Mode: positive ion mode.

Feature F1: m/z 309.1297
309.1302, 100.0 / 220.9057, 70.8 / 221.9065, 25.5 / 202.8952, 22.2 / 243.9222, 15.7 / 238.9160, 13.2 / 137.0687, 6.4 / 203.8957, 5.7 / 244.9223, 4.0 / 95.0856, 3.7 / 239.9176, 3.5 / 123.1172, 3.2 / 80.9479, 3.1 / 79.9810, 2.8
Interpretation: Unassigned. RT = 6.6 min

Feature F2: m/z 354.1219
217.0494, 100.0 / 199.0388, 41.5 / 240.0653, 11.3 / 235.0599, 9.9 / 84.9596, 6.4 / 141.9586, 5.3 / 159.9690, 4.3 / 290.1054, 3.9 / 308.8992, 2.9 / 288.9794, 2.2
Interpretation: Unknown. RT = 6.7 min

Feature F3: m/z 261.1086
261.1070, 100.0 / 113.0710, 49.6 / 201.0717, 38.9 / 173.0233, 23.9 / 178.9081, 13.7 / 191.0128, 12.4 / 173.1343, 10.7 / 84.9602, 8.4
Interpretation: Unassigned. RT = 6.8 min

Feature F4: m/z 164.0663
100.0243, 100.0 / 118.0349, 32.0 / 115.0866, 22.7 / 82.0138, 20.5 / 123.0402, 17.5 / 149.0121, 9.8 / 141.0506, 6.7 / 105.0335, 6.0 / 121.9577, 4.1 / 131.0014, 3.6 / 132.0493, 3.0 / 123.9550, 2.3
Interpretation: Unknown. RT = 6.8 min

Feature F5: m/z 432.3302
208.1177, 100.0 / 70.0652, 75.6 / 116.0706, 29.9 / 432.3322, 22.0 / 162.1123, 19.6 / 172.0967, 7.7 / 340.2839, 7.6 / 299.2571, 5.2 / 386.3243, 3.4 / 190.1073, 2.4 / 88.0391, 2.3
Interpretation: Tentative composition C23H46NO6+. RT = 6.8 min.
Assigned peaks: 432.3322 = C23H46NO6+ (precursor); 340.2839 = C20H38NO3+ (C3H8O3 lost); 299.2571 = C18H35O3+; 208.1177 = C8H18NO5+; 172.0967 = C8H14NO3+; 162.1123 = C7H16NO3+; 116.0706 = C5H10NO2+; 70.0652 = C4H8N+

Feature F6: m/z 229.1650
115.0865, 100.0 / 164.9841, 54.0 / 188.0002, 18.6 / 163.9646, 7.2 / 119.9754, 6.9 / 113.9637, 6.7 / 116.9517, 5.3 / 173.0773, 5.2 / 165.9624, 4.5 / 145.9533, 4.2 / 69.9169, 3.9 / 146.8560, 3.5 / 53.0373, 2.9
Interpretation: Ion formula C10H21N4O2+; adduct and structure open. RT = 6.9 min.
Assigned peaks: 115.0865 = C5H11N2O+

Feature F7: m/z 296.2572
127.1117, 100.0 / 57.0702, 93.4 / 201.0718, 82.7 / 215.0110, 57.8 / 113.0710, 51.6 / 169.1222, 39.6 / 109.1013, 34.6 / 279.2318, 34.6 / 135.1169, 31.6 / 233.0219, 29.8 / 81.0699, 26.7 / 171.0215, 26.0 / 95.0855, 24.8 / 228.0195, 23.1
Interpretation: Ion formula C18H34NO2+; adduct and structure open. RT = 7.0 min.
Assigned peaks: 279.2318 = C18H31O2+ (NH3 lost); 169.1222 = C10H17O2+; 135.1169 = C10H15+; 127.1117 = C8H15O+; 109.1013 = C8H13+; 95.0855 = C7H11+; 81.0699 = C6H9+; 57.0702 = C4H9+

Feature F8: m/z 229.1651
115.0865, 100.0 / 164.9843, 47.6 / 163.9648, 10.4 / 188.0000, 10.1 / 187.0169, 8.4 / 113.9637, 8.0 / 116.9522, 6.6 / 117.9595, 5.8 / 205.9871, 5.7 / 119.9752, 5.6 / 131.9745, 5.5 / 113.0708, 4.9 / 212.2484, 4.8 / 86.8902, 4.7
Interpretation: Ion formula C10H21N4O2+; adduct and structure open. RT = 7.0 min.
Assigned peaks: 115.0865 = C5H11N2O+; 113.0708 = C5H9N2O+

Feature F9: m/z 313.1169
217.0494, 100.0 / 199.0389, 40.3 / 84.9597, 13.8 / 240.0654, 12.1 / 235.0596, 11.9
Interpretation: Ion C17H17N2O4+; neutral C17H16N2O4, RDBE 11; structure open. RT = 7.0 min.
Assigned peaks: 240.0654 = C14H10NO3+ (C3H7NO lost); 217.0494 = C12H9O4+ (C5H8N2 lost); 199.0389 = C12H7O3+

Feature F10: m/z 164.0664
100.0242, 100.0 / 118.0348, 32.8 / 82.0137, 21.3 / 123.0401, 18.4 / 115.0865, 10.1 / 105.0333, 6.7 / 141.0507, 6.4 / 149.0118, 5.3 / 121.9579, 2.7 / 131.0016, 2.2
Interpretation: Not annotated. RT = 7.2 min

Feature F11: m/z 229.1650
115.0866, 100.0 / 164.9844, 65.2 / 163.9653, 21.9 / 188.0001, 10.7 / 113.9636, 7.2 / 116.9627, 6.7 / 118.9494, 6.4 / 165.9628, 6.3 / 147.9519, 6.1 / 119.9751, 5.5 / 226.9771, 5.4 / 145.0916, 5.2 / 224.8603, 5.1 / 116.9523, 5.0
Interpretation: Ion formula C10H21N4O2+; adduct and structure open. RT = 7.3 min.
Assigned peaks: 115.0866 = C5H11N2O+

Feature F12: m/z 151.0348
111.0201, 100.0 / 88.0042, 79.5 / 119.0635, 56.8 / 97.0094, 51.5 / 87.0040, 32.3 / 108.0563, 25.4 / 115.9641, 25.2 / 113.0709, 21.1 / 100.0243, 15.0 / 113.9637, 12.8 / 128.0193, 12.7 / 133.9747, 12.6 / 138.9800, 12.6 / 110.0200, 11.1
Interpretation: Unknown. RT = 7.4 min

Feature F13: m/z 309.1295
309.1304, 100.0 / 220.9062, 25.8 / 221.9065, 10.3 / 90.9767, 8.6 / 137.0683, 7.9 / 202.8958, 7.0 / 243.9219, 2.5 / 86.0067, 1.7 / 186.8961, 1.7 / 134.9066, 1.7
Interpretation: No annotation. RT = 7.4 min

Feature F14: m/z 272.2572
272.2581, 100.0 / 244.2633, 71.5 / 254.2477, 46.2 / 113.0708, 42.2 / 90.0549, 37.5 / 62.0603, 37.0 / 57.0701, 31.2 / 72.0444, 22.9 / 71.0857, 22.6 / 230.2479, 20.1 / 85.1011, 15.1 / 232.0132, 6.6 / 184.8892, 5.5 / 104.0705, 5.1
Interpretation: NAE 14:0, C16H33NO2, [M+H]+; N-acylethanolamine by its class-specific fragments. RT = 7.4 min.
Assigned peaks: 272.2581 = C16H34NO2+ (precursor); 254.2477 = C16H32NO+ (H2O lost); 244.2633 = C15H34NO+ (CO lost); 230.2479 = C14H32NO+ (C2H2O lost); 104.0705 = C4H10NO2+; 90.0549 = C3H8NO2+; 85.1011 = C6H13+; 72.0444 = C3H6NO+; 71.0857 = C5H11+; 62.0603 = C2H8NO+; 57.0701 = C4H9+

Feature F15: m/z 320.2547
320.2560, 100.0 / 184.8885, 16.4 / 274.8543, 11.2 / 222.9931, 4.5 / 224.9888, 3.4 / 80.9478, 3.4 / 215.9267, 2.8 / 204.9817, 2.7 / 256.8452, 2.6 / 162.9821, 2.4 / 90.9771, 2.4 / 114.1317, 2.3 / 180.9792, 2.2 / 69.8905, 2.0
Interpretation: Not annotated. RT = 7.4 min

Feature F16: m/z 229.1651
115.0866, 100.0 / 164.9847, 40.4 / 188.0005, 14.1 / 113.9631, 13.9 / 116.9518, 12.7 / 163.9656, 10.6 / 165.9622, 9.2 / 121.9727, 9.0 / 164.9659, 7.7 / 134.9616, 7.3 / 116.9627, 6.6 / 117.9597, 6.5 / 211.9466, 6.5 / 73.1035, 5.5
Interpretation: Ion formula C10H21N4O2+; adduct and structure open. RT = 7.4 min.
Assigned peaks: 115.0866 = C5H11N2O+

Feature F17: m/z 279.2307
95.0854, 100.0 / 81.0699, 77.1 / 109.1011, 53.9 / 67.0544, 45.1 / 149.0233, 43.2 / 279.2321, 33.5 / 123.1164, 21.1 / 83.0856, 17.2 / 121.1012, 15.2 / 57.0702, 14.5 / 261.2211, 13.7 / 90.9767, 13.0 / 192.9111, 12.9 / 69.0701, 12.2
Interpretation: Ion formula C18H31O2+; adduct and structure open. Class: Fatty Acyls. RT = 7.5 min.
Assigned peaks: 279.2321 = C18H31O2+ (precursor); 261.2211 = C18H29O+ (H2O lost); 123.1164 = C9H15+; 121.1012 = C9H13+; 109.1011 = C8H13+; 95.0854 = C7H11+; 83.0856 = C6H11+; 81.0699 = C6H9+; 69.0701 = C5H9+; 67.0544 = C5H7+; 57.0702 = C4H9+

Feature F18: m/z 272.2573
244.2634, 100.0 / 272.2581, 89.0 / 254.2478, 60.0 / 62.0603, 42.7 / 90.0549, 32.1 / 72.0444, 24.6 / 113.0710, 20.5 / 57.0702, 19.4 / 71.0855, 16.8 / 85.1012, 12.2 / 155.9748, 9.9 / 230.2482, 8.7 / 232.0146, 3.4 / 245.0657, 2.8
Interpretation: Level 3: NAE 14:0 | C16H33NO2 | [M+H]+. RT = 7.5 min.
Assigned peaks: 272.2581 = C16H34NO2+ (precursor); 254.2478 = C16H32NO+ (H2O lost); 244.2634 = C15H34NO+ (CO lost); 230.2482 = C14H32NO+ (C2H2O lost); 90.0549 = C3H8NO2+; 85.1012 = C6H13+; 72.0444 = C3H6NO+; 71.0855 = C5H11+; 62.0603 = C2H8NO+; 57.0702 = C4H9+

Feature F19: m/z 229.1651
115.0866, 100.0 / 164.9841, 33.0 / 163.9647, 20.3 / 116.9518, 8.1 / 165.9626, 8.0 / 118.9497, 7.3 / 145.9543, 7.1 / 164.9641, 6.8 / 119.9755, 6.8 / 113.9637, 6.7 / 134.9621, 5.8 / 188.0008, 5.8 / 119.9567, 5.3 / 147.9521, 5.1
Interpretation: Ion formula C10H21N4O2+; adduct and structure open. RT = 7.5 min.
Assigned peaks: 115.0866 = C5H11N2O+

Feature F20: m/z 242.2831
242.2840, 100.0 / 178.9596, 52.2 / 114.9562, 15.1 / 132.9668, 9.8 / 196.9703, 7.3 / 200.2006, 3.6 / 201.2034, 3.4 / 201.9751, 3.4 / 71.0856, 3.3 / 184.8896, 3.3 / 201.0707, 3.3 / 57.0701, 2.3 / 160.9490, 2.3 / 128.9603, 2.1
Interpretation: Not annotated. RT = 7.6 min

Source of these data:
Organism or sample type: Elephas maximus
Mass spectrometer: Q Exactive
This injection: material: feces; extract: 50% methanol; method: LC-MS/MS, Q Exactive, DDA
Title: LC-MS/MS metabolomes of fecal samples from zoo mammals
